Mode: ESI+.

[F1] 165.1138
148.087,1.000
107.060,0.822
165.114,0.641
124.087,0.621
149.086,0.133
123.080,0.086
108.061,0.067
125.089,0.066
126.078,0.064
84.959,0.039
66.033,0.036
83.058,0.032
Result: Composition C8H13N4+; not identified further. Confidence 1.00. Elutes at 3.0 min.
Peak formulas, by exact mass: 107.060 C6H7N2+ loss of C2H6N2; 124.087 C6H10N3+ loss of C2H3N; 148.087 C8H10N3+ loss of NH3; 165.114 C8H13N4+ (precursor)

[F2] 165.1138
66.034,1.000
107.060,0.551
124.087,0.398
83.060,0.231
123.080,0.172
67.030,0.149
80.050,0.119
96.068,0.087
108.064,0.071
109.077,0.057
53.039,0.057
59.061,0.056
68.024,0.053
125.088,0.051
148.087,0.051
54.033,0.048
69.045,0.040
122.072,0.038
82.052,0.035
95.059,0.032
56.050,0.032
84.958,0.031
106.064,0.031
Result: Composition C8H13N4+; not identified further. Confidence 1.00. Elutes at 3.0 min.
Peak formulas, by exact mass: 53.039 C4H5+; 59.061 C2H7N2+; 66.034 C4H4N+ loss of C4H9N3; 67.030 C3H3N2+ loss of C5H10N2; 69.045 C3H5N2+ loss of C5H8N2; 80.050 C5H6N+ loss of C3H7N3; 83.060 C4H7N2+ loss of C4H6N2; 107.060 C6H7N2+ loss of C2H6N2; 109.077 C6H9N2+ loss of C2H4N2; 123.080 C6H9N3+•; 124.087 C6H10N3+ loss of C2H3N; 148.087 C8H10N3+ loss of NH3

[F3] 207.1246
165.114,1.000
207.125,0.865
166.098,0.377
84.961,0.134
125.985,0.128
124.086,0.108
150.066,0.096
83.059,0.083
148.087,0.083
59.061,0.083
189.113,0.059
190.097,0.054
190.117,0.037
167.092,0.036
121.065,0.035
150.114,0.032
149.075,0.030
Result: Composition C10H15N4O+; not identified further. Confidence 0.97. Elutes at 3.0 min.
Peak formulas, by exact mass: 59.061 C2H7N2+; 124.086 C6H10N3+ loss of C4H5NO; 148.087 C8H10N3+ loss of C2H5NO; 150.066 C7H8N3O+ loss of C3H7N; 165.114 C8H13N4+ loss of C2H2O; 189.113 C10H13N4+ loss of H2O; 190.097 C10H12N3O+ loss of NH3; 207.125 C10H15N4O+ (precursor)

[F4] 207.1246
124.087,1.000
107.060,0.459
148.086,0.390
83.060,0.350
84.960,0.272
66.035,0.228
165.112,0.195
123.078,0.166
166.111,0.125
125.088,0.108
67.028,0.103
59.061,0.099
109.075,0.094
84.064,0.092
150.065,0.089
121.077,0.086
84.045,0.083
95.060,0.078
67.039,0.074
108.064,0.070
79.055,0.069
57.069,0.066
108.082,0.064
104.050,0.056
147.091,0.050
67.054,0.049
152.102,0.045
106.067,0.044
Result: Composition C10H15N4O+; not identified further. Confidence 0.91. Elutes at 3.0 min.
Peak formulas, by exact mass: 59.061 C2H7N2+; 67.028 C3H3N2+; 67.054 C5H7+; 79.055 C6H7+; 83.060 C4H7N2+; 84.045 C4H6NO+; 95.060 C5H7N2+; 104.050 C7H6N+; 107.060 C6H7N2+; 109.075 C6H9N2+ loss of C4H6N2O; 121.077 C7H9N2+ loss of C3H6N2O; 123.078 C6H9N3+•; 124.087 C6H10N3+ loss of C4H5NO; 147.091 C9H11N2+ loss of CH4N2O; 148.086 C8H10N3+ loss of C2H5NO

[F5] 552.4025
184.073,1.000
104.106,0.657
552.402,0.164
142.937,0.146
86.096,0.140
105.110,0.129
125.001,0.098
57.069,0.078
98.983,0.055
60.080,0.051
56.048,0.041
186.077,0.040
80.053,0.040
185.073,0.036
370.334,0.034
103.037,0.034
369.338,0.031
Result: LPC 20:0, C28H58NO7P, [M+H]+; lysophosphatidylcholine by its class-specific fragments. Elutes at 3.1 min.
Peak formulas, by exact mass: 60.080 C3H10N+; 86.096 C5H12N+; 98.983 H4O4P+; 104.106 C5H14NO+; 125.001 C2H6O4P+; 184.073 C5H15NO4P+; 552.402 C28H59NO7P+ (precursor)

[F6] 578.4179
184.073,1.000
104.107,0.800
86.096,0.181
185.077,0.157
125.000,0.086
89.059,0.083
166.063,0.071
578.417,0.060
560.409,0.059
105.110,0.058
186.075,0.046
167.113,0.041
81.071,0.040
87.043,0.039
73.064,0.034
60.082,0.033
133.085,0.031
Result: Lipid: LPC 22:1 (C30H60NO7P, [M+H]+). Elutes at 3.1 min.
Peak formulas, by exact mass: 86.096 C5H12N+; 104.107 C5H14NO+; 125.000 C2H6O4P+; 166.063 C5H13NO3P+; 184.073 C5H15NO4P+; 560.409 C30H59NO6P+ loss of H2O; 578.417 C30H61NO7P+ (precursor)

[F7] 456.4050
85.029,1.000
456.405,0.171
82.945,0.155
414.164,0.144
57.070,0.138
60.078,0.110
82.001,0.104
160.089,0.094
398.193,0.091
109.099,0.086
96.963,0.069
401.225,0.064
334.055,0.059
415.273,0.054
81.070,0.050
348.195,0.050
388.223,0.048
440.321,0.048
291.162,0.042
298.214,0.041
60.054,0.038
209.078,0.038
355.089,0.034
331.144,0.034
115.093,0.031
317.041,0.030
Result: Composition C27H54NO4+; not identified further. Confidence 0.99. Elutes at 3.1 min.
Peak formulas, by exact mass: 57.070 C4H9+; 81.070 C6H9+; 85.029 C4H5O2+; 456.405 C27H54NO4+ (precursor)

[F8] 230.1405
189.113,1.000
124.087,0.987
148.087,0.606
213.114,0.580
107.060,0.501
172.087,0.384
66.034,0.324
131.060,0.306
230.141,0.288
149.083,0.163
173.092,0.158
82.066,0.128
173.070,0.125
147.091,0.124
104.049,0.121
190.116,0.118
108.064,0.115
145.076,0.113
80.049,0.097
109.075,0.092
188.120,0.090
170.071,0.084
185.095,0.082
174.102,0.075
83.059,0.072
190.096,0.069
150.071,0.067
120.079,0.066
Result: Best ion formula, uncertain: C12H16N5+. Confidence 0.61. Elutes at 3.2 min.
Peak formulas, by exact mass: 66.034 C4H4N+; 80.049 C5H6N+; 82.066 C5H8N+; 104.049 C7H6N+; 107.060 C6H7N2+; 109.075 C6H9N2+; 124.087 C6H10N3+; 131.060 C8H7N2+ loss of C4H9N3; 145.076 C9H9N2+ loss of C3H7N3; 147.091 C9H11N2+ loss of C3H5N3; 148.087 C8H10N3+ loss of C4H6N2; 149.083 C7H9N4+ loss of C5H7N; 170.071 C10H8N3+ loss of C2H8N2; 172.087 C10H10N3+ loss of C2H6N2; 173.070 C8H7N5+•; 174.102 C10H12N3+ loss of C2H4N2; 189.113 C10H13N4+ loss of C2H3N; 213.114 C12H13N4+ loss of NH3; 230.141 C12H16N5+ (precursor)

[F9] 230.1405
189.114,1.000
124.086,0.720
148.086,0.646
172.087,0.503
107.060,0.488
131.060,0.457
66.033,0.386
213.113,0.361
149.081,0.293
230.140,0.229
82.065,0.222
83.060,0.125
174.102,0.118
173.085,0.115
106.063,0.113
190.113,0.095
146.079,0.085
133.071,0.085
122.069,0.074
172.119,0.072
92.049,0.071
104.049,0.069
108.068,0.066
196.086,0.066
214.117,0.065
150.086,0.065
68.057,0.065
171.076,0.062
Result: Composition C12H16N5+; not identified further. Likely class: Diazines. Confidence 1.00. Elutes at 3.2 min.
Peak formulas, by exact mass: 66.033 C4H4N+; 82.065 C5H8N+; 83.060 C4H7N2+; 92.049 C6H6N+; 104.049 C7H6N+; 107.060 C6H7N2+; 124.086 C6H10N3+; 131.060 C8H7N2+ loss of C4H9N3; 148.086 C8H10N3+ loss of C4H6N2; 149.081 C7H9N4+ loss of C5H7N; 172.087 C10H10N3+ loss of C2H6N2; 174.102 C10H12N3+ loss of C2H4N2; 189.114 C10H13N4+ loss of C2H3N; 213.113 C12H13N4+ loss of NH3; 230.140 C12H16N5+ (precursor)

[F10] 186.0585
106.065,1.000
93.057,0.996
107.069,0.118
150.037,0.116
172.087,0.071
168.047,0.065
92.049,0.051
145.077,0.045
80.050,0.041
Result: Ion C8H12NO2S+, likely [M+H]+ of C8H11NO2S; structure open. Likely class: Pyridines and derivatives. Confidence 0.98. Elutes at 3.3 min.
Peak formulas, by exact mass: 92.049 C6H6N+ loss of C2H6O2S; 93.057 C6H7N+•; 106.065 C7H8N+ loss of CH4O2S; 150.037 C8H8NS+ loss of 2 H2O; 168.047 C8H10NOS+ loss of H2O

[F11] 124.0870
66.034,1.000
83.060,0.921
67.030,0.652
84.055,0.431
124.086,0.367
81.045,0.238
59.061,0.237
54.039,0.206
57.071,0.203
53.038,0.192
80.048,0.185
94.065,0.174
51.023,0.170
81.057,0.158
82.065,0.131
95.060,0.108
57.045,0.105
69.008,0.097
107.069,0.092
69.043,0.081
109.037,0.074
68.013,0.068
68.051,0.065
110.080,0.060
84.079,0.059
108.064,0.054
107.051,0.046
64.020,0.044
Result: Composition C6H10N3+; not identified further. Confidence 1.00. Elutes at 3.3 min.
Peak formulas, by exact mass: 51.023 C4H3+ loss of C2H7N3; 53.038 C4H5+ loss of C2H5N3; 57.045 C2H5N2+ loss of C4H5N; 57.071 C4H9+ loss of C2HN3; 59.061 C2H7N2+ loss of C4H3N; 66.034 C4H4N+ loss of C2H6N2; 67.030 C3H3N2+ loss of C3H7N; 80.048 C5H6N+ loss of CH4N2; 81.045 C4H5N2+ loss of C2H5N; 82.065 C5H8N+ loss of CH2N2; 83.060 C4H7N2+ loss of C2H3N; 84.055 C3H6N3+ loss of C3H4; 95.060 C5H7N2+ loss of CH3N; 124.086 C6H10N3+ (precursor)

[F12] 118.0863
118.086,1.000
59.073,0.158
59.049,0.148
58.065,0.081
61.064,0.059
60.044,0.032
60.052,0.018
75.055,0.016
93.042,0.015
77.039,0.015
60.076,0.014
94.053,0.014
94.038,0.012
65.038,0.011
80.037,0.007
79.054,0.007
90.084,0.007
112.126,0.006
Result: Composition C5H12NO2+; not identified further. Confidence 1.00. Elutes at 3.4 min.
Chance of each structure for C5H12NO2 [M]+: methoxycarbonyl(trimethyl)azanium, COC(=O)[N+](C)(C)C: 25%; C[N+](C)(C)COC=O (in silico): 4%; other: 71%
Peak formulas, by exact mass: 58.065 C3H8N+ loss of C2H4O2; 59.049 C3H7O+ loss of C2H5NO; 60.044 C2H6NO+ loss of C3H6O; 61.064 C3H9O+ loss of C2H3NO; 118.086 C5H12NO2+ (precursor)

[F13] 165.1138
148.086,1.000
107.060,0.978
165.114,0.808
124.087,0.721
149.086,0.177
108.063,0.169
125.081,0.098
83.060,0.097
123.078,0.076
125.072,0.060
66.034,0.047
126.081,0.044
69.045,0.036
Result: Composition C8H13N4+; not identified further. Confidence 1.00. Elutes at 3.5 min.
Peak formulas, by exact mass: 66.034 C4H4N+ loss of C4H9N3; 83.060 C4H7N2+ loss of C4H6N2; 107.060 C6H7N2+ loss of C2H6N2; 124.087 C6H10N3+ loss of C2H3N; 148.086 C8H10N3+ loss of NH3; 165.114 C8H13N4+ (precursor)

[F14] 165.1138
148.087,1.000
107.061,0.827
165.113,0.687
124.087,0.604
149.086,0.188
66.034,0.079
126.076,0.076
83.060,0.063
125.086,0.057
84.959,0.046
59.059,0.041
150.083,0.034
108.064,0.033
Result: Composition C8H13N4+; not identified further. Confidence 1.00. Elutes at 3.5 min.
Peak formulas, by exact mass: 66.034 C4H4N+ loss of C4H9N3; 83.060 C4H7N2+ loss of C4H6N2; 107.061 C6H7N2+ loss of C2H6N2; 124.087 C6H10N3+ loss of C2H3N; 148.087 C8H10N3+ loss of NH3; 165.113 C8H13N4+ (precursor)

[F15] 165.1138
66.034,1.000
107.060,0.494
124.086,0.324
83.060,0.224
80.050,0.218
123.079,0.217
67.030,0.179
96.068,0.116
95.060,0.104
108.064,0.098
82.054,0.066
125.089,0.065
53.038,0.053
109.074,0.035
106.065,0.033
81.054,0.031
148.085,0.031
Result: Composition C8H13N4+; not identified further. Confidence 1.00. Elutes at 3.5 min.
Peak formulas, by exact mass: 66.034 C4H4N+ loss of C4H9N3; 67.030 C3H3N2+ loss of C5H10N2; 80.050 C5H6N+ loss of C3H7N3; 83.060 C4H7N2+ loss of C4H6N2; 95.060 C5H7N2+ loss of C3H6N2; 107.060 C6H7N2+ loss of C2H6N2; 123.079 C6H9N3+•; 124.086 C6H10N3+ loss of C2H3N

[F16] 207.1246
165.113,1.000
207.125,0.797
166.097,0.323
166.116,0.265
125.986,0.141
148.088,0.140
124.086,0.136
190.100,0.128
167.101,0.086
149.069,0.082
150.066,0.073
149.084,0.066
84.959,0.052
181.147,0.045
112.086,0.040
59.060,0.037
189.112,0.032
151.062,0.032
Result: Composition C10H15N4O+; not identified further. Confidence 0.97. Elutes at 3.5 min.
Peak formulas, by exact mass: 124.086 C6H10N3+ loss of C4H5NO; 150.066 C7H8N3O+ loss of C3H7N; 165.113 C8H13N4+ loss of C2H2O; 166.097 C8H12N3O+ loss of C2H3N; 207.125 C10H15N4O+ (precursor)

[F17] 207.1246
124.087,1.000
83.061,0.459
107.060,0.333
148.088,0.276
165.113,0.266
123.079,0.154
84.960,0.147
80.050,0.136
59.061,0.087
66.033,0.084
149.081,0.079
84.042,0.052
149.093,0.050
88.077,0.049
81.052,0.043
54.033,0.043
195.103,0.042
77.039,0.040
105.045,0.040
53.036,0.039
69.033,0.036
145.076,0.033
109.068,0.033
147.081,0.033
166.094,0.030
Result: Composition C10H15N4O+; not identified further. Confidence 0.91. Elutes at 3.5 min.
Peak formulas, by exact mass: 54.033 C3H4N+; 59.061 C2H7N2+; 66.033 C4H4N+; 80.050 C5H6N+; 83.061 C4H7N2+; 107.060 C6H7N2+; 123.079 C6H9N3+•; 124.087 C6H10N3+ loss of C4H5NO; 165.113 C8H13N4+ loss of C2H2O

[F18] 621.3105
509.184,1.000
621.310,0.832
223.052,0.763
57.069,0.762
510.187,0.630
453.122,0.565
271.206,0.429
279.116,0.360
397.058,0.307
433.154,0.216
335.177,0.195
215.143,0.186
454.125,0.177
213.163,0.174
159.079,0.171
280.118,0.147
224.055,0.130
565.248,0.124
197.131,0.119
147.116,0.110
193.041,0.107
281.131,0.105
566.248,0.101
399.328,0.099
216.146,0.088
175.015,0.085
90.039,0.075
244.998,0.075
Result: Ion C33H51O7P2+, likely [M+H]+ of C33H50O7P2; structure open. Confidence 0.95. Elutes at 3.6 min.
Chance of each structure for C33H50O7P2 [M+H]+: CC(C)(C)c1ccc(OP2OCC3(CO2)COP(=O)(Oc2ccc(C(C)(C)C)cc2C(C)(C)C)OC3)c(C(C)(C)C)c1: 30%; CC(C)(C)c1ccc(OP2(=O)OCC3(CO2)COP(=O)(c2ccc(C(C)(C)C)cc2C(C)(C)C)OC3)c(C(C)(C)C)c1 (in silico): 3%; other: 67%
Peak formulas, by exact mass: 57.069 C4H9+; 147.116 C11H15+; 175.015 C6H8O4P+; 197.131 C8H22O3P+; 213.163 C16H21+; 215.143 C15H19O+; 223.052 C11H12O3P+; 244.998 C5H11O7P2+; 271.206 C19H27O+; 279.116 C22H15+; 281.131 C15H22O3P+; 335.177 C19H28O3P+; 433.154 C19H31O7P2+; 453.122 C21H27O7P2+; 509.184 C25H35O7P2+; 565.248 C29H43O7P2+ loss of C4H8; 621.310 C33H51O7P2+ (precursor)

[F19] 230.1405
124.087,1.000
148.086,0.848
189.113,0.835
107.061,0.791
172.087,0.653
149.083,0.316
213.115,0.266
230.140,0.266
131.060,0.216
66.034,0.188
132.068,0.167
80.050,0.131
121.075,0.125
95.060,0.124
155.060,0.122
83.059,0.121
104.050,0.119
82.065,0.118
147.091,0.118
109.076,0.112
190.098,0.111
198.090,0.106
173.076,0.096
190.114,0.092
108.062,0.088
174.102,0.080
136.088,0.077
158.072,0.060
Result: Composition C12H16N5+; not identified further. Confidence 0.99. Elutes at 3.7 min.
Peak formulas, by exact mass: 66.034 C4H4N+; 80.050 C5H6N+; 82.065 C5H8N+; 95.060 C5H7N2+; 104.050 C7H6N+; 107.061 C6H7N2+; 109.076 C6H9N2+; 121.075 C7H9N2+; 124.087 C6H10N3+; 131.060 C8H7N2+ loss of C4H9N3; 132.068 C8H8N2+•; 136.088 C7H10N3+ loss of C5H6N2; 147.091 C9H11N2+ loss of C3H5N3; 148.086 C8H10N3+ loss of C4H6N2; 149.083 C7H9N4+ loss of C5H7N; 155.060 C10H7N2+ loss of C2H9N3; 158.072 C9H8N3+ loss of C3H8N2; 172.087 C10H10N3+ loss of C2H6N2; 174.102 C10H12N3+ loss of C2H4N2; 189.113 C10H13N4+ loss of C2H3N; 198.090 C11H10N4+•; 230.140 C12H16N5+ (precursor)

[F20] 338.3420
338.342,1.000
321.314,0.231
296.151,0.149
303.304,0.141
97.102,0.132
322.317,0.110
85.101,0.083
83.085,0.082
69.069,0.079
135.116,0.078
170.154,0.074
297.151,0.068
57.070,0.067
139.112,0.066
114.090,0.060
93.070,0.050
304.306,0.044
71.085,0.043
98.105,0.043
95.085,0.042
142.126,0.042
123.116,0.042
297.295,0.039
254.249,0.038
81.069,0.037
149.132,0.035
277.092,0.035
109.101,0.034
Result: Composition C22H44NO+; not identified further. Confidence 0.99. Elutes at 3.7 min.
Peak formulas, by exact mass: 57.070 C4H9+; 69.069 C5H9+; 71.085 C5H11+; 83.085 C6H11+; 85.101 C6H13+; 93.070 C7H9+; 95.085 C7H11+; 97.102 C7H13+; 109.101 C8H13+; 123.116 C9H15+; 135.116 C10H15+; 139.112 C9H15O+; 149.132 C11H17+; 170.154 C10H20NO+; 303.304 C22H39+ loss of H2O + NH3; 321.314 C22H41O+ loss of NH3; 338.342 C22H44NO+ (precursor)

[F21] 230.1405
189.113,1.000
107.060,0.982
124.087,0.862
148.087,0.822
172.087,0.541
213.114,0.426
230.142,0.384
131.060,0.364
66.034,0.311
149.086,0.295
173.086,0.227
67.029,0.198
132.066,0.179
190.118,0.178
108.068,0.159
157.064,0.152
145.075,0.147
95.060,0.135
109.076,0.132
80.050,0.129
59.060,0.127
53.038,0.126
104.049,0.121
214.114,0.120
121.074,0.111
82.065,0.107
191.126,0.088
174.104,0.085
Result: Best ion formula, uncertain: C12H16N5+. Confidence 0.75. Elutes at 3.7 min.
Peak formulas, by exact mass: 53.038 C4H5+; 59.060 C2H7N2+; 66.034 C4H4N+; 67.029 C3H3N2+; 80.050 C5H6N+; 82.065 C5H8N+; 95.060 C5H7N2+; 104.049 C7H6N+; 107.060 C6H7N2+; 108.068 C6H8N2+•; 109.076 C6H9N2+; 124.087 C6H10N3+; 131.060 C8H7N2+ loss of C4H9N3; 148.087 C8H10N3+ loss of C4H6N2; 172.087 C10H10N3+ loss of C2H6N2; 189.113 C10H13N4+ loss of C2H3N; 213.114 C12H13N4+ loss of NH3; 230.142 C12H16N5+ (precursor)

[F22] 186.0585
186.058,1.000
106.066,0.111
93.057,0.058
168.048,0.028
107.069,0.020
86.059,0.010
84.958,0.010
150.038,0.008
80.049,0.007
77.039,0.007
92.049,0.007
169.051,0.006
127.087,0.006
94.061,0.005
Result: Ion C8H12NO2S+, likely [M+H]+ of C8H11NO2S; structure open. Confidence 0.77. Elutes at 3.8 min.
Peak formulas, by exact mass: 77.039 C6H5+; 80.049 C5H6N+; 92.049 C6H6N+ loss of C2H6O2S; 93.057 C6H7N+•; 106.066 C7H8N+ loss of CH4O2S; 150.038 C8H8NS+ loss of 2 H2O; 168.048 C8H10NOS+ loss of H2O; 186.058 C8H12NO2S+ (precursor)

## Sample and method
Organism: Mus musculus
Sample metadata: material: gastric corpus isolated glands; method: lipidomics CSH positive MS/MS
Project: Metabolomics Workbench ST000354 - GNPS - Metabolite comparison of mouse gastric tissue and glands
MassIVE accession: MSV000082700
